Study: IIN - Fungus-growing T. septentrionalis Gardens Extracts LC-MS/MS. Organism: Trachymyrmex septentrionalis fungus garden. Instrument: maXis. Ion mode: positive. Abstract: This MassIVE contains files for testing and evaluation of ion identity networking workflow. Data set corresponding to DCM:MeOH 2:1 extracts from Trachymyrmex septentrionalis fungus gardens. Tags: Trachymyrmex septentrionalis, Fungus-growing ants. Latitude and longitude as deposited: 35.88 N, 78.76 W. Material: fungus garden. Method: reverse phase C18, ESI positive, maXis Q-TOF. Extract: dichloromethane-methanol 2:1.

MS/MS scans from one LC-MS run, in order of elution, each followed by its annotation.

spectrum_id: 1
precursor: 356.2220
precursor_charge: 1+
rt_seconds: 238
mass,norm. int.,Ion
167.087,4,
169.102,26,C13H13+ (loss of C9H17NO3)
170.103,9,
179.089,12,
182.071,12,
197.096,90,C14H13O+ (loss of C8H17NO2)
198.097,10,
207.078,4,
210.069,6,
218.152,4,C14H20NO+ (loss of C8H10O2)
225.091,100,C15H13O2+ (loss of C7H17NO)
226.090,10,
324.194,19,C21H26NO2+ (loss of CH4O)
325.200,7,
Assignment: Composition C22H30NO3+; not identified further.

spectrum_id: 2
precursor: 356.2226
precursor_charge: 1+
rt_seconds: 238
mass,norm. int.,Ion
107.047,9,
119.049,10,C8H7O+
169.101,37,C13H13+ (loss of C9H17NO3)
170.105,7,
179.084,16,C14H11+ (loss of C8H19NO3)
182.071,16,
197.096,90,C14H13O+ (loss of C8H17NO2)
198.101,17,
210.067,8,
218.155,17,C14H20NO+ (loss of C8H10O2)
225.092,100,C15H13O2+ (loss of C7H17NO)
226.094,24,
232.176,9,
324.196,28,C21H26NO2+ (loss of CH4O)
Assignment: Composition C22H30NO3+; not identified further.

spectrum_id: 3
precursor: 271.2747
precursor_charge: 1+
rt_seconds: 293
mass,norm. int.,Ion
183.174,5,C12H23O+ (loss of C4H12N2)
240.232,100,C15H30NO+ (loss of CH5N)
241.236,14,
254.250,10,C16H32NO+ (loss of NH3)
271.275,2,precursor
Assignment: C16H35N2O+; most likely C16H34N2O as [M+H]+. No structure assigned.
Ranked candidates for C16H34N2O [M+H]+: N-[3-(methylamino)propyl]dodecanamide, CCCCCCCCCCCC(=O)NCCCNC 0.30; N-(3-aminopropyl)-N-methyldodecanamide, CCCCCCCCCCCC(=O)N(C)CCCN 0.07; something else 0.63

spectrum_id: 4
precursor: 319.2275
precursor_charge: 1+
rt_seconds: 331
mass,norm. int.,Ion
95.086,11,C7H11+
147.117,49,C11H15+ (loss of C9H16O3)
148.123,12,
149.132,11,C11H17+ (loss of C9H14O3)
161.133,14,C12H17+ (loss of C8H14O3)
171.115,20,C13H15+ (loss of C7H16O3)
187.147,11,C14H19+ (loss of C6H12O3)
199.147,13,C15H19+ (loss of C5H12O3)
229.124,17,
229.198,17,
255.211,88,C19H27+ (loss of CH2O2 + H2O)
256.217,12,
273.221,100,C19H29O+ (loss of CH2O2)
274.226,25,
Assignment: Composition C20H31O3+; not identified further.

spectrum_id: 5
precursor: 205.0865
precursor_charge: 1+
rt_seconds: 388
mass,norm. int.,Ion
107.050,14,C7H7O+ (loss of C5H6O2)
121.029,38,C7H5O2+ (loss of C5H8O)
134.119,10,
136.864,9,
146.068,10,
149.023,100,C8H5O3+ (loss of C4H8)
150.026,20,
159.030,7,
164.127,5,
185.044,8,
190.998,8,
Assignment: C12H13O3+; most likely C12H12O3 as [M+H]+. No structure assigned.

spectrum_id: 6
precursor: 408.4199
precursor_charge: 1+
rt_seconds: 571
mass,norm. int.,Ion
256.266,3,
326.342,100,C21H44NO+ (loss of C6H10)
327.347,24,
328.348,2,
368.390,2,
408.417,22,precursor
Assignment: C27H54NO+; most likely C27H53NO as [M+H]+. No structure assigned. Class: Fatty Acyls.

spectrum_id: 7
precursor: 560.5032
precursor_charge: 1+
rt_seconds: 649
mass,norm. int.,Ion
109.098,8,
186.137,11,
219.173,10,
304.261,30,
305.267,12,
308.296,16,C20H38NO+
312.344,8,
332.294,100,C20H39NNaO+
333.298,51,
364.351,8,
427.923,8,
513.407,8,
540.471,9,
560.495,88,precursor
Assignment: C34H67NNaO3+; most likely C34H67NO3 as [M+Na]+. No structure assigned. This ion alone may not settle the call.

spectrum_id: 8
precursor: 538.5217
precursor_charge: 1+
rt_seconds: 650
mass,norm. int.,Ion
114.097,6,
156.091,5,
178.134,6,
179.094,7,
217.106,8,
281.290,5,
282.279,52,C18H36NO+
283.285,13,
310.310,100,C20H40NO+
311.312,28,
342.980,7,
391.316,5,
536.429,9,
536.520,6,
Assignment: C34H68NO3+; most likely C34H67NO3 as [M+H]+. No structure assigned.

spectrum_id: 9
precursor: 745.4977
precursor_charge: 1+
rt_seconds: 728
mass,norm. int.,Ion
96.102,4,
195.003,100,
196.010,4,
197.010,3,
313.232,4,
419.218,5,
551.500,19,
552.518,9,
571.463,4,
573.490,5,C37H65O4+ (loss of CH10NaO6P)
705.485,8,
742.496,5,
743.493,5,
745.494,14,precursor
Assignment: C38H75NaO10P+; most likely C38H75O10P as [M+Na]+. No structure assigned. Class: Glycerophospholipids.

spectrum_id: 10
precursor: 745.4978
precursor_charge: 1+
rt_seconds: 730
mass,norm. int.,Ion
99.085,4,
108.089,4,
109.104,3,
176.987,3,
195.004,100,
196.007,4,
420.224,6,
433.233,5,
447.254,4,
549.487,5,
551.496,10,
573.490,6,C37H65O4+ (loss of CH10NaO6P)
743.490,13,
745.495,11,
Assignment: C38H75NaO10P+; most likely C38H75O10P as [M+Na]+. No structure assigned. Class: Glycerophospholipids.

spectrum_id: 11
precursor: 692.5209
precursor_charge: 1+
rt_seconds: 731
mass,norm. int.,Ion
95.084,9,
109.104,6,
120.970,9,
123.114,6,
195.003,8,
285.239,6,
296.312,6,
299.256,19,C18H35O3+
423.194,10,
523.480,6,
550.484,7,C34H64NO4+ (loss of C3H11O4P)
551.502,100,C35H67O4+ (loss of C2H8NO4P)
552.507,39,
553.509,14,
Assignment: phosphatidylethanolamine; PE 32:0; C37H74NO8P; [M+H]+. Sum composition; the individual chains are not resolved.
